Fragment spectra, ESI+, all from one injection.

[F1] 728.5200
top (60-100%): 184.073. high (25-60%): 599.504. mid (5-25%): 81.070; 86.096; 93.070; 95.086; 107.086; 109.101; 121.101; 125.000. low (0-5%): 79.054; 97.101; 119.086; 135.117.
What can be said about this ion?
[M+H]+ of PC 32:3, C40H74NO8P (rule-based lipid annotation). Retention 304 s.
Annotated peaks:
  599.504 = C39H67O4+
  184.073 = C5H15NO4P+
  125.000 = C2H6O4P+
  121.101 = C9H13+
  109.101 = C8H13+
  107.086 = C8H11+
  95.086 = C7H11+
  93.070 = C7H9+
  86.096 = C5H12N+
  81.070 = C6H9+

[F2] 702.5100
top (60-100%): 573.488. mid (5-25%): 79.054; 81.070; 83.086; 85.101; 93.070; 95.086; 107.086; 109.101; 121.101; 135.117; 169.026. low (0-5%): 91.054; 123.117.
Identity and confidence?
Ion formula C38H73NO8P+; adduct and structure open. Likely class: Glycerophospholipids. Retention 308 s.
Annotated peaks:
  573.488 = C37H65O4+
  169.026 = C4H10O5P+
  135.117 = C10H15+
  123.117 = C9H15+
  121.101 = C9H13+
  109.101 = C8H13+
  107.086 = C8H11+
  95.086 = C7H11+
  93.070 = C7H9+
  91.054 = C7H7+
  85.101 = C6H13+
  83.086 = C6H11+
  81.070 = C6H9+
  79.054 = C6H7+

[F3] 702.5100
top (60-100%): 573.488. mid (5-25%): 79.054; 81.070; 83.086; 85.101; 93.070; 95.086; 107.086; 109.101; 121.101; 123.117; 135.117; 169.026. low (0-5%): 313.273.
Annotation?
Ion formula C38H73NO8P+; adduct and structure open. Likely class: Glycerophospholipids. Retention 302 s.
Annotated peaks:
  573.488 = C37H65O4+
  313.273 = C19H37O3+
  169.026 = C4H10O5P+
  135.117 = C10H15+
  123.117 = C9H15+
  121.101 = C9H13+
  109.101 = C8H13+
  107.086 = C8H11+
  95.086 = C7H11+
  93.070 = C7H9+
  85.101 = C6H13+
  83.086 = C6H11+
  81.070 = C6H9+
  79.054 = C6H7+

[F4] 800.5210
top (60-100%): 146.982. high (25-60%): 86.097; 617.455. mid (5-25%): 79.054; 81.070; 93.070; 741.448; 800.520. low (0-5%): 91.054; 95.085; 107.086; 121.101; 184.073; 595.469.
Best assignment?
Ion C44H76NNaO8P+, likely [M+Na]+ of C44H76NO8P; structure open. Retention 301 s.
Annotated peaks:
  800.520 = precursor
  741.448 = C41H67NaO8P+
  146.982 = C2H5NaO4P+
  107.086 = C8H11+
  95.085 = C7H11+
  93.070 = C7H9+
  91.054 = C7H7+
  86.097 = C5H12N+
  81.070 = C6H9+
  79.054 = C6H7+

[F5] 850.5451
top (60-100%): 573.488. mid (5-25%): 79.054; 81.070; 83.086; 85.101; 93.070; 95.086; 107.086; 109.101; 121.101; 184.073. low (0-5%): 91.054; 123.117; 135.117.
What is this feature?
PI 34:3, C43H77O13P, [M+NH4]+; phosphatidylinositol by its class-specific fragments. Retention 323 s.
Annotated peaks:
  573.488 = C37H65O4+
  135.117 = C10H15+
  121.101 = C9H13+
  109.101 = C8H13+
  107.086 = C8H11+
  95.086 = C7H11+
  93.070 = C7H9+
  85.101 = C6H13+
  83.086 = C6H11+
  81.070 = C6H9+
  79.054 = C6H7+

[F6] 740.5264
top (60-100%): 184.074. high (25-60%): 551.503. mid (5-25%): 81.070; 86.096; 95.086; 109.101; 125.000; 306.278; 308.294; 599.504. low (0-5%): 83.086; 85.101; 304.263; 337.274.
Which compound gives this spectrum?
Ion formula C41H75NO8P+; adduct and structure open. Likely class: Glycerophospholipids. Retention 323 s.
Annotated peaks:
  599.504 = C39H67O4+
  551.503 = C35H67O4+
  337.274 = C21H37O3+
  308.294 = C20H38NO+
  306.278 = C20H36NO+
  304.263 = C20H34NO+
  184.074 = C5H15NO4P+
  125.000 = C2H6O4P+
  109.101 = C8H13+
  95.086 = C7H11+
  86.096 = C5H12N+
  81.070 = C6H9+

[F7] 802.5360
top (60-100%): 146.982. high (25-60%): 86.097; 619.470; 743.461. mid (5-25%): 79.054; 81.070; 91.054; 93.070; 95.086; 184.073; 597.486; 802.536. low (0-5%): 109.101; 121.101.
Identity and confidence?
Lipid PC 36:5 (C44H78NO8P, [M+Na]+); chains and positions are not fixed. Retention 320 s.
Annotated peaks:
  802.536 = precursor
  743.461 = C41H69NaO8P+
  146.982 = C2H5NaO4P+
  95.086 = C7H11+
  93.070 = C7H9+
  91.054 = C7H7+
  86.097 = C5H12N+
  81.070 = C6H9+
  79.054 = C6H7+

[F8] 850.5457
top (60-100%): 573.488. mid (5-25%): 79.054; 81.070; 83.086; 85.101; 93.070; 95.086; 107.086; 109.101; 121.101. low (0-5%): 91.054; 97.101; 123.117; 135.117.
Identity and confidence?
phosphatidylinositol; PI 34:3; C43H77O13P; [M+NH4]+. Retention 307 s.
Annotated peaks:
  573.488 = C37H65O4+
  135.117 = C10H15+
  121.101 = C9H13+
  109.101 = C8H13+
  107.086 = C8H11+
  95.086 = C7H11+
  93.070 = C7H9+
  85.101 = C6H13+
  83.086 = C6H11+
  81.070 = C6H9+
  79.054 = C6H7+

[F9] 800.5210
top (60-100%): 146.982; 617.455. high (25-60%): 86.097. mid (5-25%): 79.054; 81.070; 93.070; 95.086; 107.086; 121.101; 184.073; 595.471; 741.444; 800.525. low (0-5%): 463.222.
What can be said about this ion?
Ion C44H76NNaO8P+, likely [M+Na]+ of C44H76NO8P; structure open. Retention 306 s.
Annotated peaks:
  800.525 = precursor
  741.444 = C41H67NaO8P+
  463.222 = C23H37NaO6P+
  146.982 = C2H5NaO4P+
  121.101 = C9H13+
  107.086 = C8H11+
  95.086 = C7H11+
  93.070 = C7H9+
  86.097 = C5H12N+
  81.070 = C6H9+
  79.054 = C6H7+

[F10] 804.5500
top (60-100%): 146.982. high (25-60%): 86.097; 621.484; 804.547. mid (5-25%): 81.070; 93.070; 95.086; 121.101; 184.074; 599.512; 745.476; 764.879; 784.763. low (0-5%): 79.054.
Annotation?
Ion C44H80NNaO8P+, likely [M+Na]+ of C44H80NO8P; structure open. Likely class: Glycerophospholipids. Retention 308 s.
Annotated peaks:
  804.547 = precursor
  745.476 = C41H71NaO8P+
  146.982 = C2H5NaO4P+
  121.101 = C9H13+
  95.086 = C7H11+
  93.070 = C7H9+
  86.097 = C5H12N+
  81.070 = C6H9+
  79.054 = C6H7+

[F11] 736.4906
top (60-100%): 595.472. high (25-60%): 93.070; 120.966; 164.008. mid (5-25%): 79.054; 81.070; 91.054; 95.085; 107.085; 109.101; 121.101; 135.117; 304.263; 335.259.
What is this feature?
Ion formula C41H71NO8P+; adduct and structure open. Retention 319 s.
Annotated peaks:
  595.472 = C39H63O4+
  335.259 = C21H35O3+
  304.263 = C20H34NO+
  135.117 = C10H15+
  121.101 = C9H13+
  109.101 = C8H13+
  107.085 = C8H11+
  95.085 = C7H11+
  93.070 = C7H9+
  91.054 = C7H7+
  81.070 = C6H9+
  79.054 = C6H7+

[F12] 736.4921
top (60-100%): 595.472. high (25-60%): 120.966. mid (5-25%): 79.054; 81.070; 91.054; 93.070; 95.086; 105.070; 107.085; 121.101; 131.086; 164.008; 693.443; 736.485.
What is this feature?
Lipid: PE 36:6 (C41H70NO8P, [M+H]+). Retention 301 s.
Annotated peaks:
  736.485 = precursor
  595.472 = C39H63O4+
  131.086 = C10H11+
  121.101 = C9H13+
  107.085 = C8H11+
  105.070 = C8H9+
  95.086 = C7H11+
  93.070 = C7H9+
  91.054 = C7H7+
  81.070 = C6H9+
  79.054 = C6H7+

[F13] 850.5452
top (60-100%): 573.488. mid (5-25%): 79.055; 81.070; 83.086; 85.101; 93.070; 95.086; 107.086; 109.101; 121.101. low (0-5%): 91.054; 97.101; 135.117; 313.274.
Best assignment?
PI 34:3, C43H77O13P, [M+NH4]+; phosphatidylinositol by its class-specific fragments. Retention 296 s.
Annotated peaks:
  573.488 = C37H65O4+
  135.117 = C10H15+
  121.101 = C9H13+
  109.101 = C8H13+
  107.086 = C8H11+
  95.086 = C7H11+
  93.070 = C7H9+
  91.054 = C7H7+
  85.101 = C6H13+
  83.086 = C6H11+
  81.070 = C6H9+
  79.055 = C6H7+

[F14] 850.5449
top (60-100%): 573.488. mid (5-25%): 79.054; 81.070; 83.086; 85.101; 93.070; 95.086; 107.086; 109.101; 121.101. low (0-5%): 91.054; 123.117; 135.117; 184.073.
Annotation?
PI 34:3, C43H77O13P, [M+NH4]+; phosphatidylinositol by its class-specific fragments. Retention 318 s.
Annotated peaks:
  573.488 = C37H65O4+
  121.101 = C9H13+
  109.101 = C8H13+
  107.086 = C8H11+
  95.086 = C7H11+
  93.070 = C7H9+
  91.054 = C7H7+
  85.101 = C6H13+
  83.086 = C6H11+
  81.070 = C6H9+
  79.054 = C6H7+

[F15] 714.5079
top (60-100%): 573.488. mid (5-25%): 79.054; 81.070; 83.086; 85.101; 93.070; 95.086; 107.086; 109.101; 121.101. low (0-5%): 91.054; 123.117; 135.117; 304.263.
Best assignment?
phosphatidylethanolamine; PE 34:3; C39H72NO8P; [M+H]+. Retention 305 s.
Annotated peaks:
  573.488 = C37H65O4+
  304.263 = C20H34NO+
  135.117 = C10H15+
  123.117 = C9H15+
  121.101 = C9H13+
  109.101 = C8H13+
  107.086 = C8H11+
  95.086 = C7H11+
  93.070 = C7H9+
  91.054 = C7H7+
  85.101 = C6H13+
  83.086 = C6H11+
  81.070 = C6H9+
  79.054 = C6H7+

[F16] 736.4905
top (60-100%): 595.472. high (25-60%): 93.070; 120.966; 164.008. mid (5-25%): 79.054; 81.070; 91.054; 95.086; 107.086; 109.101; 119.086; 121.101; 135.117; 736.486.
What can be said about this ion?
Ion formula C41H71NO8P+; adduct and structure open. Likely class: Glycerophospholipids. Retention 313 s.
Annotated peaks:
  736.486 = precursor
  595.472 = C39H63O4+
  135.117 = C10H15+
  121.101 = C9H13+
  119.086 = C9H11+
  109.101 = C8H13+
  107.086 = C8H11+
  95.086 = C7H11+
  93.070 = C7H9+
  91.054 = C7H7+
  81.070 = C6H9+
  79.054 = C6H7+

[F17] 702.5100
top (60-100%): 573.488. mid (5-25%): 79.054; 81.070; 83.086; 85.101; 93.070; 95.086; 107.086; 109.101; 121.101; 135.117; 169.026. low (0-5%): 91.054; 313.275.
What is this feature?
Ion formula C38H73NO8P+; adduct and structure open. Retention 297 s.
Annotated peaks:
  573.488 = C37H65O4+
  313.275 = C19H37O3+
  169.026 = C4H10O5P+
  135.117 = C10H15+
  121.101 = C9H13+
  109.101 = C8H13+
  107.086 = C8H11+
  95.086 = C7H11+
  93.070 = C7H9+
  91.054 = C7H7+
  85.101 = C6H13+
  83.086 = C6H11+
  81.070 = C6H9+
  79.054 = C6H7+

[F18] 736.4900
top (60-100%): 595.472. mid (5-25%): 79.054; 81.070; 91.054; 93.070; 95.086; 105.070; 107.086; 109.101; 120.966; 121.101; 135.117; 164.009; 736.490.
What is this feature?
Ion formula C41H71NO8P+; adduct and structure open. Likely class: Glycerophospholipids. Retention 318 s.
Annotated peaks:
  736.490 = precursor
  595.472 = C39H63O4+
  135.117 = C10H15+
  121.101 = C9H13+
  109.101 = C8H13+
  107.086 = C8H11+
  105.070 = C8H9+
  95.086 = C7H11+
  93.070 = C7H9+
  91.054 = C7H7+
  81.070 = C6H9+
  79.054 = C6H7+

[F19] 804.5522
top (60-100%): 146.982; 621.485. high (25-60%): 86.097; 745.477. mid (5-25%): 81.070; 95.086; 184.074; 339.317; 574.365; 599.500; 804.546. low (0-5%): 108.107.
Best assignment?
Ion C44H80NNaO8P+, likely [M+Na]+ of C44H80NO8P; structure open. Likely class: Glycerophospholipids. Retention 307 s.
Annotated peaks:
  804.546 = precursor
  745.477 = C41H71NaO8P+
  599.500 = C37H68NaO4+
  574.365 = C31H54NNaO5P+
  146.982 = C2H5NaO4P+
  95.086 = C7H11+
  86.097 = C5H12N+
  81.070 = C6H9+

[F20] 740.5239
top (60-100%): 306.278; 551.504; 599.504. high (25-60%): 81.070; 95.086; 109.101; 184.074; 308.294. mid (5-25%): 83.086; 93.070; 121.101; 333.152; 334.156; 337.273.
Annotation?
Ion formula C41H75NO8P+; adduct and structure open. Likely class: Glycerophospholipids. Retention 311 s.
Annotated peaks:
  599.504 = C39H67O4+
  551.504 = C35H67O4+
  337.273 = C21H37O3+
  334.156 = C18H25NO3P+
  308.294 = C20H38NO+
  306.278 = C20H36NO+
  184.074 = C5H15NO4P+
  121.101 = C9H13+
  109.101 = C8H13+
  95.086 = C7H11+
  93.070 = C7H9+
  83.086 = C6H11+
  81.070 = C6H9+

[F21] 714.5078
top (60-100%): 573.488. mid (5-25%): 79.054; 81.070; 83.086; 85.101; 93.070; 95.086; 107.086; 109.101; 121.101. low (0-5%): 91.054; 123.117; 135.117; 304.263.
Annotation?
[M+H]+ of PE 34:3, C39H72NO8P (rule-based lipid annotation). Retention 311 s.
Annotated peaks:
  573.488 = C37H65O4+
  304.263 = C20H34NO+
  135.117 = C10H15+
  121.101 = C9H13+
  109.101 = C8H13+
  107.086 = C8H11+
  95.086 = C7H11+
  93.070 = C7H9+
  91.054 = C7H7+
  85.101 = C6H13+
  83.086 = C6H11+
  81.070 = C6H9+
  79.054 = C6H7+

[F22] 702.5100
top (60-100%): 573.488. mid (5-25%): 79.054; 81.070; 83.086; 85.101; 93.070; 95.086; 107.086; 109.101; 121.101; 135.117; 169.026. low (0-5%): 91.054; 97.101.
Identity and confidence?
Ion formula C38H73NO8P+; adduct and structure open. Retention 314 s.
Annotated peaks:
  573.488 = C37H65O4+
  169.026 = C4H10O5P+
  135.117 = C10H15+
  121.101 = C9H13+
  109.101 = C8H13+
  107.086 = C8H11+
  95.086 = C7H11+
  93.070 = C7H9+
  91.054 = C7H7+
  85.101 = C6H13+
  83.086 = C6H11+
  81.070 = C6H9+
  79.054 = C6H7+

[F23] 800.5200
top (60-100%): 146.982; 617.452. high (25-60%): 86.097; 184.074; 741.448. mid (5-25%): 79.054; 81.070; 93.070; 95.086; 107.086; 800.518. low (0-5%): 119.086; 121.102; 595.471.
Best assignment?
Ion C44H76NNaO8P+, likely [M+Na]+ of C44H76NO8P; structure open. Likely class: Glycerophospholipids. Retention 317 s.
Annotated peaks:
  800.518 = precursor
  741.448 = C41H67NaO8P+
  146.982 = C2H5NaO4P+
  107.086 = C8H11+
  95.086 = C7H11+
  93.070 = C7H9+
  86.097 = C5H12N+
  81.070 = C6H9+
  79.054 = C6H7+

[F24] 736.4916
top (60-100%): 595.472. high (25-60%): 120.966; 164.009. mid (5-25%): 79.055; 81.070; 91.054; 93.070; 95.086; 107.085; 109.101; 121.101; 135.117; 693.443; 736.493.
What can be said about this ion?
phosphatidylethanolamine; PE 36:6; C41H70NO8P; [M+H]+. Retention 307 s.
Annotated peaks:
  736.493 = precursor
  595.472 = C39H63O4+
  135.117 = C10H15+
  121.101 = C9H13+
  109.101 = C8H13+
  107.085 = C8H11+
  95.086 = C7H11+
  93.070 = C7H9+
  91.054 = C7H7+
  81.070 = C6H9+
  79.055 = C6H7+

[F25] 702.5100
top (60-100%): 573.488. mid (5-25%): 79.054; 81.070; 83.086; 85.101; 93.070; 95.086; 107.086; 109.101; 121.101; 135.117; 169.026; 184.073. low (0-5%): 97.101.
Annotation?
Ion formula C38H73NO8P+; adduct and structure open. Likely class: Glycerophospholipids. Retention 320 s.
Annotated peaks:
  573.488 = C37H65O4+
  184.073 = C5H15NO4P+
  169.026 = C4H10O5P+
  135.117 = C10H15+
  121.101 = C9H13+
  109.101 = C8H13+
  107.086 = C8H11+
  97.101 = C7H13+
  95.086 = C7H11+
  93.070 = C7H9+
  85.101 = C6H13+
  83.086 = C6H11+
  81.070 = C6H9+
  79.054 = C6H7+

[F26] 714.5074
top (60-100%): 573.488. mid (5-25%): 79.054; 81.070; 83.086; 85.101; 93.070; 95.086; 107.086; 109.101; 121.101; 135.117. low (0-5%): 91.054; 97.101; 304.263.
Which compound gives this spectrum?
[M+H]+ of PE 34:3, C39H72NO8P (rule-based lipid annotation). Retention 322 s.
Annotated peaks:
  573.488 = C37H65O4+
  304.263 = C20H34NO+
  135.117 = C10H15+
  121.101 = C9H13+
  109.101 = C8H13+
  107.086 = C8H11+
  97.101 = C7H13+
  95.086 = C7H11+
  93.070 = C7H9+
  91.054 = C7H7+
  85.101 = C6H13+
  83.086 = C6H11+
  81.070 = C6H9+
  79.054 = C6H7+

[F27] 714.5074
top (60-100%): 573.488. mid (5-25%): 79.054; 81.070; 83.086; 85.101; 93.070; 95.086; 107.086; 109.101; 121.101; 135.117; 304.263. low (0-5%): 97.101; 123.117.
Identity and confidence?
Lipid: PE 34:3 (C39H72NO8P, [M+H]+). Retention 316 s.
Annotated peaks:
  573.488 = C37H65O4+
  304.263 = C20H34NO+
  135.117 = C10H15+
  123.117 = C9H15+
  121.101 = C9H13+
  109.101 = C8H13+
  107.086 = C8H11+
  97.101 = C7H13+
  95.086 = C7H11+
  93.070 = C7H9+
  85.101 = C6H13+
  83.086 = C6H11+
  81.070 = C6H9+
  79.054 = C6H7+

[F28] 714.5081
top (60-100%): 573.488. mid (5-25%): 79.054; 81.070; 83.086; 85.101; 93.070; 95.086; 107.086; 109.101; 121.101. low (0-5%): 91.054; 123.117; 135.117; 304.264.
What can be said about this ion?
phosphatidylethanolamine; PE 34:3; C39H72NO8P; [M+H]+. Retention 299 s.
Annotated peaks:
  573.488 = C37H65O4+
  304.264 = C20H34NO+
  135.117 = C10H15+
  121.101 = C9H13+
  109.101 = C8H13+
  107.086 = C8H11+
  95.086 = C7H11+
  93.070 = C7H9+
  91.054 = C7H7+
  85.101 = C6H13+
  83.086 = C6H11+
  81.070 = C6H9+
  79.054 = C6H7+

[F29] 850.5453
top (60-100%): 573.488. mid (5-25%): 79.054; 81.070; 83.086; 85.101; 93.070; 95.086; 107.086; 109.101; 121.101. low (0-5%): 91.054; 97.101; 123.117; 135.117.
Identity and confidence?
PI 34:3, C43H77O13P, [M+NH4]+; phosphatidylinositol by its class-specific fragments. Sum composition; the individual chains are not resolved. Retention 302 s.
Annotated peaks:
  573.488 = C37H65O4+
  135.117 = C10H15+
  121.101 = C9H13+
  109.101 = C8H13+
  107.086 = C8H11+
  95.086 = C7H11+
  93.070 = C7H9+
  85.101 = C6H13+
  83.086 = C6H11+
  81.070 = C6H9+
  79.054 = C6H7+

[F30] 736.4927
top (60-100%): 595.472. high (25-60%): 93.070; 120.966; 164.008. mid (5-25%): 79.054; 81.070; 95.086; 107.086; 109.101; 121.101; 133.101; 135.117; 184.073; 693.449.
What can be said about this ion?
Ion formula C39H72NNaO8P+; adduct and structure open. Likely class: Glycerophospholipids. Retention 313 s.
Annotated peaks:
  693.449 = C37H67NaO8P+
  164.008 = C2H8NNaO4P+
  135.117 = C10H15+
  133.101 = C10H13+
  121.101 = C9H13+
  109.101 = C8H13+
  107.086 = C8H11+
  95.086 = C7H11+
  93.070 = C7H9+
  81.070 = C6H9+
  79.054 = C6H7+

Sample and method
Organism or sample type: Cucumis melo and Pseudomonas chlororaphis
Instrument: Q Exactive
Preparation in this study: Root extracts from bacterized melon seeds after 5 days, analysed by LC-MS/MS on a Q Exactive.
Material: seed root
Setting: root position: mitad
Time: 5 days
Treatment: Pseudomonas chlororaphis 1606
Title: Bacterized roots 3
